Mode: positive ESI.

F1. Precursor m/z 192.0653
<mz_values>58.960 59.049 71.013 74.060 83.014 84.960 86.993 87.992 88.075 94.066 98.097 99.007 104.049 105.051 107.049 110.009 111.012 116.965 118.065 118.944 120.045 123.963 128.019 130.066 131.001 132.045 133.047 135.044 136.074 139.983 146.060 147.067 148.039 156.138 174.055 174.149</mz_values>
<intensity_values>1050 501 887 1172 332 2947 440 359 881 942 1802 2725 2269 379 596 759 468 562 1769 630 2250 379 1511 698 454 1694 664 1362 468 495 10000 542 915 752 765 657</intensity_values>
<label>"" "" "C3H3O2+" "" "" "" "" "" "" "C6H8N+" "" "C4H3O3+" "C7H6N+" "" "C7H7O+" "" "" "" "C8H8N+" "" "C7H6NO+" "" "" "C9H8N+" "" "C8H6NO+" "" "C8H7O2+" "" "" "C9H8NO+" "" "C8H6NO2+" "" "C10H8NO2+" ""</label>
Call: Ion formula C10H10NO3+; adduct and structure open. Estimated probability 1.00. It comes off at 4.4 min.

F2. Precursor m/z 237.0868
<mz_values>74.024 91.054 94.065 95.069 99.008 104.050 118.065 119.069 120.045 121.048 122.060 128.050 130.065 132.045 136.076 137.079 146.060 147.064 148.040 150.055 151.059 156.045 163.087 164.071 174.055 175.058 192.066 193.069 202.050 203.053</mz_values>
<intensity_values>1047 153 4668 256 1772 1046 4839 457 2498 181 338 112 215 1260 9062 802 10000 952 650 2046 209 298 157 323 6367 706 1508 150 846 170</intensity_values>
<label>"C2H4NO2+" "C7H7+" "C6H8N+" "" "C4H3O3+" "C7H6N+" "C8H8N+" "" "C7H6NO+ (piece *c1ccccc1NC=O)" "" "C7H8NO+ (piece *c1ccccc1NC=O)" "" "C9H8N+" "C8H6NO+" "C8H10NO+" "" "C9H8NO+" "" "C8H6NO2+ (piece *C(=O)c1ccccc1NC=O)" "C8H8NO2+ (piece *C(=O)c1ccccc1NC=O)" "" "C10H6NO+" "C9H11N2O+" "C9H10NO2+ (piece *CC(=O)c1ccccc1NC=O)" "C10H8NO2+" "" "C10H10NO3+" "" "C11H8NO3+" ""</label>
Call: C11H12N2O4, seen as [M+H]+. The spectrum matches Formylkynurenine, NC(CC(=O)c1ccccc1NC=O)C(=O)O (MSI level 2). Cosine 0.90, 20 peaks. It comes off at 4.4 min.

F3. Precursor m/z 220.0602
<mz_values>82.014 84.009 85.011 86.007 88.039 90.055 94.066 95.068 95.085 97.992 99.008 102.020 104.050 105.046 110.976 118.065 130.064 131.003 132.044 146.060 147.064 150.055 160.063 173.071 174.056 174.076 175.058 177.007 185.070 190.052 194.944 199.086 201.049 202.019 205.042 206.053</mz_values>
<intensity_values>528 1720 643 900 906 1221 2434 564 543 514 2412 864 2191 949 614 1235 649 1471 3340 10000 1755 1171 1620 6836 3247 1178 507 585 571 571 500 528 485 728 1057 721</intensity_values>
<label>"" "" "" "" "C3H6NO2+" "" "" "" "" "" "C4H3O3+" "C3H4NO3+" "C7H6N+" "" "" "C8H8N+" "" "" "C8H6NO+" "C9H8NO+" "" "C8H8NO2+" "" "" "C10H8NO2+" "" "" "" "" "" "" "" "" "" "" ""</label>
Call: Ion formula C11H10NO4+; adduct and structure open. Estimated probability 0.92. It comes off at 4.4 min.

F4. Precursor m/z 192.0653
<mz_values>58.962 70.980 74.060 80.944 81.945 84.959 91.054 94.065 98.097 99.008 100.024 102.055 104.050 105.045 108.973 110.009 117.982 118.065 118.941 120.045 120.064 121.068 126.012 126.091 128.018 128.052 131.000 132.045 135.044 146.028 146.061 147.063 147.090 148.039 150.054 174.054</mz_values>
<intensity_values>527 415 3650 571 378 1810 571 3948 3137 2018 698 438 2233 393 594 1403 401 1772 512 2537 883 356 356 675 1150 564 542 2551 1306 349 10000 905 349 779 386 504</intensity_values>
<label>"" "" "" "" "" "" "C7H7+" "C6H8N+" "" "C4H3O3+" "" "" "C7H6N+" "" "" "" "" "C8H8N+" "" "C7H6NO+" "" "" "" "" "" "" "" "C8H6NO+" "C8H7O2+" "" "C9H8NO+" "" "" "C8H6NO2+" "" "C10H8NO2+"</label>
Call: Ion formula C10H10NO3+; adduct and structure open. Estimated probability 1.00. It comes off at 4.5 min.

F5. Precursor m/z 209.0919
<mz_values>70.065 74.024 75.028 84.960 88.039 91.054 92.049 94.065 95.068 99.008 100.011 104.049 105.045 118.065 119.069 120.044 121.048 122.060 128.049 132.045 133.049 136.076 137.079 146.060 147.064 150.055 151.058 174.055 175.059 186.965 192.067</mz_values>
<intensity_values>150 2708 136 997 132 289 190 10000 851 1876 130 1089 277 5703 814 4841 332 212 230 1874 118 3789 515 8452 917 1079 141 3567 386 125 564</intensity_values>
<label>"" "C2H4NO2+" "" "" "" "" "" "C6H8N+ (piece *c1ccccc1N)" "" "C4H3O3+" "" "C7H6N+" "" "C8H8N+" "" "C7H6NO+ (piece *C(=O)c1ccccc1N)" "" "" "" "C8H6NO+" "" "C8H10NO+ (piece *CC(=O)c1ccccc1N)" "" "C9H8NO+" "" "C8H8NO2+" "" "C10H8NO2+" "" "" ""</label>
Call: Putatively Kynurenine (C10H12N2O3, [M+H]+): Nc1ccccc1C(=O)CC(N)C(=O)O. Class: Organic oxygen compounds / Organooxygen compounds. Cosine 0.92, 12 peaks. It comes off at 4.5 min.

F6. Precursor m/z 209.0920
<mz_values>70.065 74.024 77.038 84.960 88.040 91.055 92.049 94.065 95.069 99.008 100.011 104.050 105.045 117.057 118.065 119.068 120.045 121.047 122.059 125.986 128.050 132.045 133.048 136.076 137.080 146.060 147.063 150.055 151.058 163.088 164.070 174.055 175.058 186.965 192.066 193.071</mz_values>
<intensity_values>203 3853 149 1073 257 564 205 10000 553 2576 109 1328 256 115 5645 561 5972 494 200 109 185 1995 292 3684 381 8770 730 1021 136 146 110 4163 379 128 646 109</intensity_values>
<label>"" "C2H4NO2+" "" "" "" "" "" "C6H8N+ (piece *c1ccccc1N)" "" "C4H3O3+" "" "C7H6N+" "" "" "C8H8N+" "" "C7H6NO+ (piece *C(=O)c1ccccc1N)" "" "" "" "" "C8H6NO+" "" "C8H10NO+ (piece *CC(=O)c1ccccc1N)" "" "C9H8NO+" "" "C8H8NO2+" "" "" "C9H10NO2+" "C10H8NO2+" "" "" "C10H10NO3+" ""</label>
Call: [M+H]+ of Kynurenine (C10H12N2O3); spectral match. c1cccc(N)c1C(=O)CC(N)C(=O)O. Class: Organooxygen compounds. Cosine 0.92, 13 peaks. It comes off at 4.6 min.

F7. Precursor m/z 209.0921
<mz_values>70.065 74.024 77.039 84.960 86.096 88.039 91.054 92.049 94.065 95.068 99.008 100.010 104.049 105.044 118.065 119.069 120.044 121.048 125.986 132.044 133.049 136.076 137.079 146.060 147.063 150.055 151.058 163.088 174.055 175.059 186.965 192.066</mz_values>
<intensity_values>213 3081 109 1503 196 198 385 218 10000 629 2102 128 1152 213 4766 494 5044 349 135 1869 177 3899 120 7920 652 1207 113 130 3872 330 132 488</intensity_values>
<label>"" "C2H4NO2+" "" "" "" "" "" "" "C6H8N+ (piece *c1ccccc1N)" "" "C4H3O3+" "" "C7H6N+" "" "C8H8N+" "" "C7H6NO+ (piece *C(=O)c1ccccc1N)" "" "" "C8H6NO+" "" "C8H10NO+ (piece *CC(=O)c1ccccc1N)" "" "C9H8NO+" "" "C8H8NO2+" "" "" "C10H8NO2+" "" "" "C10H10NO3+"</label>
Call: C10H12N2O3, seen as [M+H]+. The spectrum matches Kynurenine, OC(=O)C(N)CC(=O)c1ccccc1N (MSI level 2). Stereochemistry is not determined. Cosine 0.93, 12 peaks. It comes off at 4.6 min.

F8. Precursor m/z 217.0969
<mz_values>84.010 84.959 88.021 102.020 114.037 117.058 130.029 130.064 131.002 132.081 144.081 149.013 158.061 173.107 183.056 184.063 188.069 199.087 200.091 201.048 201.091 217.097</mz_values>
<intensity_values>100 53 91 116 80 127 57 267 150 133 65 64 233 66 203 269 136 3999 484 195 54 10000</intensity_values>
<label>"" "" "" "" "" "" "" "C9H8N+" "" "" "" "" "C10H8NO+" "" "C11H7N2O+" "" "" "C12H11N2O+" "" "" "" "C12H13N2O2+ precursor"</label>
Call: Likely formula C12H12N2O2 ([M+H]+, ion C12H13N2O2+). Estimated probability 0.91. It comes off at 4.7 min.

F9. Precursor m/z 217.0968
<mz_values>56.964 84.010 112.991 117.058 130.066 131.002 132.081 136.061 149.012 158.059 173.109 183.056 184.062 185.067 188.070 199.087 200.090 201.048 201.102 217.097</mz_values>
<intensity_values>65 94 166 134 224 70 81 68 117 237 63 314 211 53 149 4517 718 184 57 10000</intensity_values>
<label>"" "" "" "" "C9H8N+" "" "" "" "" "C10H8NO+" "" "C11H7N2O+" "" "" "" "C12H11N2O+" "" "" "" "C12H13N2O2+ precursor"</label>
Call: Likely formula C12H12N2O2 ([M+H]+, ion C12H13N2O2+). Estimated probability 0.91. It comes off at 4.7 min.

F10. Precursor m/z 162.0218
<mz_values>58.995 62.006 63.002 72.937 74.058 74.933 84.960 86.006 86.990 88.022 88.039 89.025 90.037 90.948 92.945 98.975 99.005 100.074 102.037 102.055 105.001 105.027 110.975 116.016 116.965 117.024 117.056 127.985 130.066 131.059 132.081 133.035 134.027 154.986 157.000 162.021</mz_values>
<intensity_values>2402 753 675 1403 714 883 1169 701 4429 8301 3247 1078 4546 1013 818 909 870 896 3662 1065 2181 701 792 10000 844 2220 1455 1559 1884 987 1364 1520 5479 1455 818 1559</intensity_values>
<label>"C2H3S+" "CH4NS+" "" "" "" "" "" "C3H4NS+" "C3H3OS+" "C3H6NS+" "C3H6NO2+" "" "C3H8NS+" "" "" "" "" "" "" "C4H8NO2+" "C3H5O2S+" "" "" "C4H6NOS+" "C3HO3S+" "" "" "" "" "" "" "" "C4H8NO2S+" "" "" "C5H8NO3S+ precursor"</label>
Call: Likely formula C5H7NO3S ([M+H]+, ion C5H8NO3S+). Estimated probability 0.77. It comes off at 4.8 min.

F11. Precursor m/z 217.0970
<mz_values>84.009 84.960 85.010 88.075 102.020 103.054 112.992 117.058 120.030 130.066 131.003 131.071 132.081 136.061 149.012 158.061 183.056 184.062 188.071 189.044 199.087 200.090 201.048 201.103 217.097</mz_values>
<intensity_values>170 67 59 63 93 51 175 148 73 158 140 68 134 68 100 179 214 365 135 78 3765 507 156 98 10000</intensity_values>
<label>"" "" "" "" "" "" "" "" "" "C9H8N+" "" "" "" "" "" "C10H8NO+" "C11H7N2O+" "" "" "" "C12H11N2O+" "" "" "" "C12H13N2O2+ precursor"</label>
Call: Likely formula C12H12N2O2 ([M+H]+, ion C12H13N2O2+). Estimated probability 0.90. It comes off at 4.8 min.

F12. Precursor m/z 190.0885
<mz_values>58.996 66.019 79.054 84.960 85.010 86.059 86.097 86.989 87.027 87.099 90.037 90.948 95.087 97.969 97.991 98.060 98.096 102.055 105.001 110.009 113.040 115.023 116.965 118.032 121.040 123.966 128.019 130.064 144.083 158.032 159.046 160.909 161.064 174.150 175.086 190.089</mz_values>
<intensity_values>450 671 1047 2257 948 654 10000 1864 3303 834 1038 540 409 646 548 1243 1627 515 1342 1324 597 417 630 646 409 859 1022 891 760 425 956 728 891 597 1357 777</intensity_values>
<label>"C2H3S+" "" "C6H7+" "" "C4H5S+" "C4H8NO+" "C5H12N+" "C3H3OS+" "C4H7S+" "" "C3H8NS+" "" "" "" "" "C5H8NO+" "C6H12N+" "C4H8NO2+" "C3H5O2S+" "" "" "" "" "C4H8NOS+" "" "" "" "" "" "" "" "" "" "" "" "C8H16NO2S+ precursor"</label>
Call: Likely formula C8H15NO2S ([M+H]+, ion C8H16NO2S+). Likely class: Carboxylic acids and derivatives. Estimated probability 0.96. It comes off at 5.3 min.

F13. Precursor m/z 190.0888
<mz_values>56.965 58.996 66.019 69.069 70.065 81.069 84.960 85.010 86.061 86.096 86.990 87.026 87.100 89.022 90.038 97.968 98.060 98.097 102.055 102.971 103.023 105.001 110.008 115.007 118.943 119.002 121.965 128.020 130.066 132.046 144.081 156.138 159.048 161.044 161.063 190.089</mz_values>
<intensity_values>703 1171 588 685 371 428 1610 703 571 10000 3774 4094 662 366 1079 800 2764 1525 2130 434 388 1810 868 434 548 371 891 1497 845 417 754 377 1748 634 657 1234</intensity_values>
<label>"" "C2H3S+" "" "" "" "C6H9+" "" "C4H5S+" "C4H8NO+" "C5H12N+" "C3H3OS+" "C4H7S+" "" "" "C3H8NS+" "" "C5H8NO+" "C6H12N+" "C4H8NO2+" "" "" "C3H5O2S+" "" "" "" "" "" "" "" "" "" "" "C7H11O2S+" "" "C7H13O2S+" "C8H16NO2S+ precursor"</label>
Call: Likely formula C8H15NO2S ([M+H]+, ion C8H16NO2S+). Likely class: Carboxylic acids and derivatives. Estimated probability 0.98. It comes off at 5.3 min.

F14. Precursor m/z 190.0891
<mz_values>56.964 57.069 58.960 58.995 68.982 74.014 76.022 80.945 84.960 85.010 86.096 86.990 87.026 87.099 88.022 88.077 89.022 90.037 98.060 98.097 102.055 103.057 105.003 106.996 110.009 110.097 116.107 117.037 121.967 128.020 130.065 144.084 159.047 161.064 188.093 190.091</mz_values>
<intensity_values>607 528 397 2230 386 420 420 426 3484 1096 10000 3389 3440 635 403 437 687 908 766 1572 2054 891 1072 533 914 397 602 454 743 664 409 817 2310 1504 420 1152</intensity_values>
<label>"" "" "" "C2H3S+" "" "" "C2H6NS+" "" "" "C4H5S+" "C5H12N+" "C3H3OS+" "C4H7S+" "" "C3H6NS+" "" "" "C3H8NS+" "C5H8NO+" "C6H12N+" "C4H8NO2+" "" "" "" "" "" "C6H14NO+" "C5H9OS+" "" "" "" "C7H14NS+" "C7H11O2S+" "C7H13O2S+" "" "C8H16NO2S+ precursor"</label>
Call: Likely formula C8H15NO2S ([M+H]+, ion C8H16NO2S+). Estimated probability 0.98. It comes off at 5.4 min.

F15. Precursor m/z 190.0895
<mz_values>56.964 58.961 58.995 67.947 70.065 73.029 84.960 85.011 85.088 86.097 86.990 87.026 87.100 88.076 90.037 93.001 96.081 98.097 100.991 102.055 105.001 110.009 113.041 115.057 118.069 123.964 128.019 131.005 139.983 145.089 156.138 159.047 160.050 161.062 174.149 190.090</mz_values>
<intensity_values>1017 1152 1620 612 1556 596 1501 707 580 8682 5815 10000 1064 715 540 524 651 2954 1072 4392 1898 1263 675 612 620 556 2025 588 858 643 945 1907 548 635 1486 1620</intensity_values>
<label>"" "" "C2H3S+" "" "C4H8N+" "C3H5O2+" "" "C4H5S+" "" "C5H12N+" "C3H3OS+" "C4H7S+" "" "C4H10NO+" "C3H8NS+" "C2H5O2S+" "C6H10N+" "C6H12N+" "" "C4H8NO2+" "C3H5O2S+" "" "C6H9S+" "C6H11S+" "C5H12NS+" "" "" "" "" "" "" "C7H11O2S+" "" "" "" "C8H16NO2S+ precursor"</label>
Call: Likely formula C8H15NO2S ([M+H]+, ion C8H16NO2S+). Likely class: Carboxylic acids and derivatives. Estimated probability 0.97. It comes off at 5.4 min.

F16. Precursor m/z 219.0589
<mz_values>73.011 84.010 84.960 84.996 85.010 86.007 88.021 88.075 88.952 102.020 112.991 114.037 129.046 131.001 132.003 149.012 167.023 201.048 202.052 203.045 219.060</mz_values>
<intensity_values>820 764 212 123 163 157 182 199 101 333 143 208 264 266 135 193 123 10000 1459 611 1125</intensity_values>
<label>"C3H5S+" "" "" "" "" "" "" "" "" "" "" "" "" "" "" "" "" "C11H9N2S+" "" "" "C11H11N2OS+ precursor"</label>
Call: Likely formula C11H10N2OS ([M+H]+, ion C11H11N2OS+). Estimated probability 0.92. It comes off at 5.4 min.

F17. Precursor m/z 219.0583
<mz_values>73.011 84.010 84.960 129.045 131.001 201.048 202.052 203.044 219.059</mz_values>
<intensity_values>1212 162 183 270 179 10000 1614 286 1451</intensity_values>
<label>"C3H5S+" "" "" "" "" "C11H9N2S+" "" "" "C11H11N2OS+ precursor"</label>
Call: Likely formula C11H10N2OS ([M+H]+, ion C11H11N2OS+). Estimated probability 0.92. It comes off at 5.4 min.

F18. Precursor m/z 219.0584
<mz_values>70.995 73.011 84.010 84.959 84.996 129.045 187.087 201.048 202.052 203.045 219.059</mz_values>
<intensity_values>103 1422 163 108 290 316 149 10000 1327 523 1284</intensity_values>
<label>"" "C3H5S+" "" "" "" "" "" "C11H9N2S+" "" "" "C11H11N2OS+ precursor"</label>
Call: Likely formula C11H10N2OS ([M+H]+, ion C11H11N2OS+). Estimated probability 0.92. It comes off at 5.4 min.

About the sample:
Species: Pseudomonas aeruginosa
Instrument: maXis
Preparation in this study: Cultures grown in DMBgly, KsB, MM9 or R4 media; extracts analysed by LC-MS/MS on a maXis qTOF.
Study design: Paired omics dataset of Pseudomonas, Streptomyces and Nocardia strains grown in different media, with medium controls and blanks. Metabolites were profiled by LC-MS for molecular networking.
Strain: TUEPA
Medium: DMBgly
Title: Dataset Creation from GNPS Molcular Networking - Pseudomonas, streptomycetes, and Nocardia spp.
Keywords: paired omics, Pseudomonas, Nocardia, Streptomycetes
